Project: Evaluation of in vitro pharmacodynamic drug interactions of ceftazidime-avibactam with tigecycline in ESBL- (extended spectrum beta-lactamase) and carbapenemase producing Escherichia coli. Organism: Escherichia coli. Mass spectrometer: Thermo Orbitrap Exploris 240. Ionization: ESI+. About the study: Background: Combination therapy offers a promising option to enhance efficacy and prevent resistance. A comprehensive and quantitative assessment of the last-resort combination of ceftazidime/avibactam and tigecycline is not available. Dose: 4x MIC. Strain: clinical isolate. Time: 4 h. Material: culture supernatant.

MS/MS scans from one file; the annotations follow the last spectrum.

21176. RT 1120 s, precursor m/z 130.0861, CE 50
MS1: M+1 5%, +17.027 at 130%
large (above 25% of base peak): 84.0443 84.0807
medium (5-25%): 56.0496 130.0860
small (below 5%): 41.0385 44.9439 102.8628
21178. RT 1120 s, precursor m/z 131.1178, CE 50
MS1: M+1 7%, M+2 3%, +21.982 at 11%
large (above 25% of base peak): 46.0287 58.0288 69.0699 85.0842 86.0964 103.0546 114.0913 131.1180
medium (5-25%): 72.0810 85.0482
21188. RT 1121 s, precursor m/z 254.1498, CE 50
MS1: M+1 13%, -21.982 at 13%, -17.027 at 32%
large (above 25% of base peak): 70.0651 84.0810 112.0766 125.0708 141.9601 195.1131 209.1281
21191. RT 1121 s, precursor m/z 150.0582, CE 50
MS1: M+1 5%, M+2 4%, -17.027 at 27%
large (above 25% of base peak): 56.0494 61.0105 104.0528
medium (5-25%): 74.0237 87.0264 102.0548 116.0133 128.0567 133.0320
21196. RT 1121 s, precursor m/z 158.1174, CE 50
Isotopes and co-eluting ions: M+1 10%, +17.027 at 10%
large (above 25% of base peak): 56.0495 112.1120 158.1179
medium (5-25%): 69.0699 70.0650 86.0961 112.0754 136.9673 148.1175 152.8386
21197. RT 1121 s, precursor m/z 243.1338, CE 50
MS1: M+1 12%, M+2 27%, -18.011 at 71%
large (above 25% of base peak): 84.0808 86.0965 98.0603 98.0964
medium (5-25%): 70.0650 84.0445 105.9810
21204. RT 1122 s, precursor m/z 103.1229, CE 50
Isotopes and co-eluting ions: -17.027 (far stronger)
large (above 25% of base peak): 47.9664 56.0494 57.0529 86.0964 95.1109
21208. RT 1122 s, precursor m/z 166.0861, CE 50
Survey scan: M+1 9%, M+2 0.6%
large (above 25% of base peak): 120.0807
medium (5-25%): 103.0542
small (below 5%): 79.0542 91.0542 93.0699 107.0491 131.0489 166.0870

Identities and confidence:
21176 (130.0861): The ion is C6H12NO2+. Confidence 1.00.
Annotated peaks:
m/z 56.0496 C3H6N+ (C3H6O2 lost)
m/z 84.0443 C4H6NO+ (C2H6O lost)
m/z 84.0807 C5H10N+ (CH2O2 lost)
m/z 130.0860 C6H12NO2+ (precursor)
21178 (131.1178): Likely formula C6H14N2O ([M+H]+, ion C6H15N2O+). Class: Carboxylic acids and derivatives.
Ranked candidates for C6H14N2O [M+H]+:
N-(5-aminopentyl)formamide, NCCCCCNC=O (45%)
something else (55%)
Annotated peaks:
m/z 46.0287 CH4NO+ (C5H11N lost)
m/z 58.0288 C2H4NO+ (C4H11N lost)
m/z 69.0699 C5H9+ (CH6N2O lost)
m/z 72.0810 C4H10N+ (C2H5NO lost)
m/z 86.0964 C5H12N+ (CH3NO lost)
m/z 114.0913 C6H12NO+ (NH3 lost)
m/z 131.1180 C6H15N2O+ (precursor)
21188 (254.1498): The ion is C12H20N3O3+. Class: Carboxylic acids and derivatives.
Annotated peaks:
m/z 70.0651 C4H8N+
m/z 84.0810 C5H10N+
m/z 112.0766 C6H10NO+
m/z 125.0708 C6H9N2O+
m/z 195.1131 C10H15N2O2+ (C2H5NO lost)
m/z 209.1281 C11H17N2O2+ (CH3NO lost)
21191 (150.0582): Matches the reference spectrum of Methionine. Formula C5H11NO2S, ion [M+H]+, structure CSCCC(N)C(=O)O.
Annotated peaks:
m/z 56.0494 C3H6N+ (C2H6O2S lost)
m/z 61.0105 C2H5S+ (C3H7NO2 lost)
m/z 74.0237 C2H4NO2+ (C3H8S lost)
m/z 87.0264 C4H7S+ (CH5NO2 lost)
m/z 102.0548 C4H8NO2+ (CH4S lost)
m/z 104.0528 C4H10NS+ (CH2O2 lost)
m/z 133.0320 C5H9O2S+ (NH3 lost)
21196 (158.1174): Likely formula C8H15NO2 ([M+H]+, ion C8H16NO2+). Class: Carboxylic acids and derivatives. Confidence 0.83.
Ranked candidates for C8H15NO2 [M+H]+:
2-(ethenylamino)-4-methylpentanoic acid, C=CNC(CC(C)C)C(=O)O (18%)
2-methyl-4-(2-methylpropyl)-1,3-oxazolidin-5-one, CC(C)CC1NC(C)OC1=O (9%)
2-(pentylideneamino)propanoic acid, CCCCC=NC(C)C(=O)O (6%)
C=CNC(C(=O)O)C(C)CC (in silico) (5%)
something else (62%)
Annotated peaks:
m/z 56.0495 C3H6N+
m/z 69.0699 C5H9+ (C3H7NO2 lost)
m/z 70.0650 C4H8N+ (C4H8O2 lost)
m/z 86.0961 C5H12N+ (C3H4O2 lost)
m/z 112.0754 C6H10NO+ (C2H6O lost)
m/z 112.1120 C7H14N+ (CH2O2 lost)
m/z 158.1179 C8H16NO2+ (precursor)
21197 (243.1338): The ion is C11H19N2O4+.
Annotated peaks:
m/z 70.0650 C4H8N+
m/z 84.0445 C4H6NO+
m/z 84.0808 C5H10N+
m/z 86.0965 C5H12N+
m/z 98.0603 C5H8NO+
m/z 98.0964 C6H12N+
21204 (103.1229): Likely formula C5H14N2 ([M+H]+, ion C5H15N2+).
Ranked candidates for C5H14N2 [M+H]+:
Cadaverine, NCCCCCN (34%)
Dimethylaminopropylamine, CN(C)CCCN (5%)
2-methylbutane-1,2-diamine, CCC(C)(N)CN (3%)
something else (58%)
Annotated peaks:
m/z 56.0494 C3H6N+ (C2H9N lost)
m/z 86.0964 C5H12N+ (NH3 lost)
21208 (166.0861): [M+H]+ of Phenylalanine (C9H11NO2); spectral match. NC(Cc1ccccc1)C(=O)O Isomers are not excluded.
Annotated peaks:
m/z 79.0542 C6H7+ (C3H5NO2 lost)
m/z 91.0542 C7H7+ (C2H5NO2 lost)
m/z 93.0699 C7H9+ (C2H3NO2 lost)
m/z 103.0542 C8H7+ (CH5NO2 lost)
m/z 107.0491 C7H7O+ (C2H5NO lost)
m/z 120.0807 C8H10N+ (CH2O2 lost)
m/z 131.0489 C9H7O+ (H2O + NH3 lost)
m/z 166.0870 C9H12NO2+ (precursor)
